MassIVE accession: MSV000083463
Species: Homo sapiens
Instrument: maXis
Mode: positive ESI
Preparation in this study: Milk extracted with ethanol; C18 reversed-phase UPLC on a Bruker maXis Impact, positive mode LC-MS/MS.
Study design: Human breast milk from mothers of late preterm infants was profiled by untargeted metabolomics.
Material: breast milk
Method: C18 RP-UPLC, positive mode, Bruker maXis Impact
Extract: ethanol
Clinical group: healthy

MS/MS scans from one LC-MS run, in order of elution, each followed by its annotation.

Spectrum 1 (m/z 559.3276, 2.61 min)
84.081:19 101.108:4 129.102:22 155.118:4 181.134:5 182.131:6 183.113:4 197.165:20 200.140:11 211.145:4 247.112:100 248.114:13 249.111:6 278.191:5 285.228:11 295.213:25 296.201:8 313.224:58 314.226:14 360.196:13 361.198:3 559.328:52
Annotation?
Likely formula C25H46N6O6S ([M+H]+, ion C25H47N6O6S+). Class: Polypeptides.
Possible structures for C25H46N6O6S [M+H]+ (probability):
  CSCCC(NC(=O)C1CCCN1C(=O)C(CC(C)C)NC(=O)C(CCCCN)NC(=O)C(C)N)C(=O)O (in silico) (4%)
  CSCCC(NC(=O)C1CCCN1C(=O)C(CC(C)C)NC(=O)C(C)NC(=O)C(N)CCCCN)C(=O)O (in silico) (4%)
  CCC(C)C(NC(=O)C(C)NC(=O)C(N)CCCCN)C(=O)N1CCCC1C(=O)NC(CCSC)C(=O)O (in silico) (3%)
  none of these (89%)

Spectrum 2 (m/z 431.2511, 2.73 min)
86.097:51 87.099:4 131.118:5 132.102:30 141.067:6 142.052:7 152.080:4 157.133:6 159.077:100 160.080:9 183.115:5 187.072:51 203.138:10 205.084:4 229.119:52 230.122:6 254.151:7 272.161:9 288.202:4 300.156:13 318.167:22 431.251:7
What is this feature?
Likely formula C19H34N4O7 ([M+H]+, ion C19H35N4O7+).

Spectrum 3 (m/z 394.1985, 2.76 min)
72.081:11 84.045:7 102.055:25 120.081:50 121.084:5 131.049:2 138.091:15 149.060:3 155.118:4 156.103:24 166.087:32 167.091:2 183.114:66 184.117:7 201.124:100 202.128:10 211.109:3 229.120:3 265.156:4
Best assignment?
C19H27N3O6, seen as [M+H]+. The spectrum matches Glu-Val-Phe, CC(C)C(NC(=O)C(N)CCC(=O)O)C(=O)NC(Cc1ccccc1)C(=O)O (MSI level 2). Class: Polypeptides.

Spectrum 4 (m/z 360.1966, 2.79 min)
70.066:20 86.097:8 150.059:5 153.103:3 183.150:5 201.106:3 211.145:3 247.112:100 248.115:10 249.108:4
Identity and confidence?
Likely formula C16H29N3O4S ([M+H]+, ion C16H30N3O4S+).

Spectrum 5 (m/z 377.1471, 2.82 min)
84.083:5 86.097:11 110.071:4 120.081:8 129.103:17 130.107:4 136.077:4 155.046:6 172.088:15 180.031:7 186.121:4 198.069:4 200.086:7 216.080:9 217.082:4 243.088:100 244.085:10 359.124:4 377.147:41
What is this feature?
[M+H]+ of C17H20N4O6: Riboflavin, Cc1cc2nc3c(=O)[nH]c(=O)nc-3n(CC(O)C(O)C(O)CO)c2cc1C. Class: Pteridines and derivatives.
Possible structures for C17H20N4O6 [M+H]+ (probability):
  Riboflavin, Cc1cc2nc3c(=O)[nH]c(=O)nc-3n(CC(O)C(O)C(O)CO)c2cc1C (91%)
  none of these (9%)

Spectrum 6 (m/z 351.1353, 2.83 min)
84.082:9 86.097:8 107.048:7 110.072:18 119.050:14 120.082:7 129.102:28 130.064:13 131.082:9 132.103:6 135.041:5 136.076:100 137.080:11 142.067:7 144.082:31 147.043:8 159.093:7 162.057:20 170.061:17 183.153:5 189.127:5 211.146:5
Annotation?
Ion formula C20H19N2O4+; adduct and structure open. This ion alone may not settle the call.

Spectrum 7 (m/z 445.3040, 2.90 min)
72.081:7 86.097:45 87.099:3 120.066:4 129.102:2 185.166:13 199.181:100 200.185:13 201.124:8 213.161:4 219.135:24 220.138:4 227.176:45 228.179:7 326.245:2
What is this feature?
Likely formula C21H40N4O6 ([M+H]+, ion C21H41N4O6+). Class: Polypeptides.

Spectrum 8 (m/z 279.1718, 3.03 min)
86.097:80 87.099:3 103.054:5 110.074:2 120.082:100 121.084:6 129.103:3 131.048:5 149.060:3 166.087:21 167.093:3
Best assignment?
[M+H]+, C15H22N2O3, CC(C)CC(N)C(=O)NC(Cc1ccccc1)C(=O)O, H-Leu-Phe-OH [level 2] No standard was run, so an isomer is possible. Compound class: Organic acids and derivatives > Carboxylic acids and derivatives.

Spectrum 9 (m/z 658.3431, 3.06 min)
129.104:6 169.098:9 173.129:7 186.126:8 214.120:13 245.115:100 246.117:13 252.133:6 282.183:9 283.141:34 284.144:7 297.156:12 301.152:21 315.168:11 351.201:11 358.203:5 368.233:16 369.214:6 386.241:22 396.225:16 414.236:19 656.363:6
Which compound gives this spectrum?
Likely formula C28H47N7O11 ([M+H]+, ion C28H48N7O11+).

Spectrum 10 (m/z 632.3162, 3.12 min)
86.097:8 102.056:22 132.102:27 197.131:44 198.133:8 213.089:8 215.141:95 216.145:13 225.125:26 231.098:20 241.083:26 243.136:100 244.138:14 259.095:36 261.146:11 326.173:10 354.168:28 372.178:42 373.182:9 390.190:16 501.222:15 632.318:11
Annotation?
Likely formula C27H45N5O12 ([M+H]+, ion C27H46N5O12+). Class: Carboxylic acids and derivatives.

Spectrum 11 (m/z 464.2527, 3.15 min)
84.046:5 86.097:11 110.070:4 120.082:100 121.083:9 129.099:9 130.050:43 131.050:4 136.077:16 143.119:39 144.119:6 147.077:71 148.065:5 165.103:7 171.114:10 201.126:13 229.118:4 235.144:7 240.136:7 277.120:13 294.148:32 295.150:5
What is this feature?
Likely formula C22H33N5O6 ([M+H]+, ion C22H34N5O6+). Class: Polypeptides.

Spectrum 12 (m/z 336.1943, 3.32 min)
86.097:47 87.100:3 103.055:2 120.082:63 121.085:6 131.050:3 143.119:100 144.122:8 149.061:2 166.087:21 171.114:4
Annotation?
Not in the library, but it fragments like Valylphenylalanine (CC(C)C(N)C(=O)NC(Cc1ccccc1)C(=O)O) offset by +71.0371 = +C3H5NO. Ion C17H26N3O4+, neutral C17H25N3O4. The scaffold is a hypothesis.

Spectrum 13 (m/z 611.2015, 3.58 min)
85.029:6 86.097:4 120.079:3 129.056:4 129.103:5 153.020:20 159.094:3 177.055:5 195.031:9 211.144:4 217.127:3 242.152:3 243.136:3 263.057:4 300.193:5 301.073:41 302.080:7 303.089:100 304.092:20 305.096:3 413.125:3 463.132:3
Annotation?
Unassigned.

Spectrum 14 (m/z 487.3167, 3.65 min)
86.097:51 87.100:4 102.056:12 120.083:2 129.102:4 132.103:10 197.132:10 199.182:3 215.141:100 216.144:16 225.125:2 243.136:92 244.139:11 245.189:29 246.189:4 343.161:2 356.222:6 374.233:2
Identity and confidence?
Likely formula C23H42N4O7 ([M+H]+, ion C23H43N4O7+).

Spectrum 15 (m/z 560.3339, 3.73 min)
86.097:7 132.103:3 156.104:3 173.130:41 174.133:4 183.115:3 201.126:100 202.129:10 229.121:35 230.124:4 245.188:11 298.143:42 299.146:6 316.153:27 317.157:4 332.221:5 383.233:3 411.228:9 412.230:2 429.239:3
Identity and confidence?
Likely formula C25H45N5O9 ([M+H]+, ion C25H46N5O9+). Class: Carboxylic acids and derivatives.

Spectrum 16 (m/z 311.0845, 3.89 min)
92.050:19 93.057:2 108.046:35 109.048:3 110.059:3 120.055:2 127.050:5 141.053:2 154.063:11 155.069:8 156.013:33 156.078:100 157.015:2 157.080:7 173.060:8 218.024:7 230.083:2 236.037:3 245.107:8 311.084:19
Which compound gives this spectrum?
Unknown.

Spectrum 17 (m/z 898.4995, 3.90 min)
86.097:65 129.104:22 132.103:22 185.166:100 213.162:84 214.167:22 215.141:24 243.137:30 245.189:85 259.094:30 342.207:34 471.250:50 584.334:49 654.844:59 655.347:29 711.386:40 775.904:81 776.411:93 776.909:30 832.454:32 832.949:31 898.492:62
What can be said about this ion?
Unknown.

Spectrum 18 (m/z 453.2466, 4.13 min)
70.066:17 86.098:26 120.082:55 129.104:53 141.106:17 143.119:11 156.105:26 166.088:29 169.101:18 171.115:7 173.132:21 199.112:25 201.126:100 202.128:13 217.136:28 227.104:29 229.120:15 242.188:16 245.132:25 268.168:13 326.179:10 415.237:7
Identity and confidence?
Unassigned.

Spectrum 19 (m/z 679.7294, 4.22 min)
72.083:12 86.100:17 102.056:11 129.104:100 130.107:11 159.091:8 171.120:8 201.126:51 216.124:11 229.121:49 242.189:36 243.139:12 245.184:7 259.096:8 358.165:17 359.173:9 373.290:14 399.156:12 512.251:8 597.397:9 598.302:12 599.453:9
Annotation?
Unknown.

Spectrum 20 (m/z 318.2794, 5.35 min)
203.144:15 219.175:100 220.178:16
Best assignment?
Ion formula C21H36NO+; adduct and structure open.

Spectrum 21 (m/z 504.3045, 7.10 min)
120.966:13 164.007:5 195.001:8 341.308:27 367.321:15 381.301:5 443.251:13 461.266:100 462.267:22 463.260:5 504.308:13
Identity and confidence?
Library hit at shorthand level: LPE 18:0 | C23H48NO7P | [M+Na]+. (lysophosphatidylethanolamine)

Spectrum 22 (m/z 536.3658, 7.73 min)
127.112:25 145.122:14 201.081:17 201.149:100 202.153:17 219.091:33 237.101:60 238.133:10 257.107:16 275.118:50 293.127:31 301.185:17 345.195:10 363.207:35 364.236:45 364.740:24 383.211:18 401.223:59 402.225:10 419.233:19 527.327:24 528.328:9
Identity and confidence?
No annotation.

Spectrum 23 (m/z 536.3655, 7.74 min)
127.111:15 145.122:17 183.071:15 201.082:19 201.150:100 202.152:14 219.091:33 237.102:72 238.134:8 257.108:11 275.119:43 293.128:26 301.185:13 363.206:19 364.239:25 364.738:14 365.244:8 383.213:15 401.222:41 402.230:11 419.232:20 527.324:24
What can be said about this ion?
No annotation.

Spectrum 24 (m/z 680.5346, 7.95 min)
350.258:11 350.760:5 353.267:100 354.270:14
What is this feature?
Not annotated.

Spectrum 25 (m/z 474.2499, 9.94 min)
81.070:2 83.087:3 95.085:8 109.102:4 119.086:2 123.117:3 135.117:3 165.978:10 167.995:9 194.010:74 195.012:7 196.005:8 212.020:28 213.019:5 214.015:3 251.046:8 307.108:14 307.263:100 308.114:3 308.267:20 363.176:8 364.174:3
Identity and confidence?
Likely formula C27H39NO2S2 ([M+H]+, ion C27H40NO2S2+). Class: Benzothiazoles.
Possible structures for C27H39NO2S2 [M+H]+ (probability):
  CCCCCC=CCC=CCCCCCCCC(=O)OCCSc1nc2ccccc2s1 (in silico) (22%)
  none of these (78%)
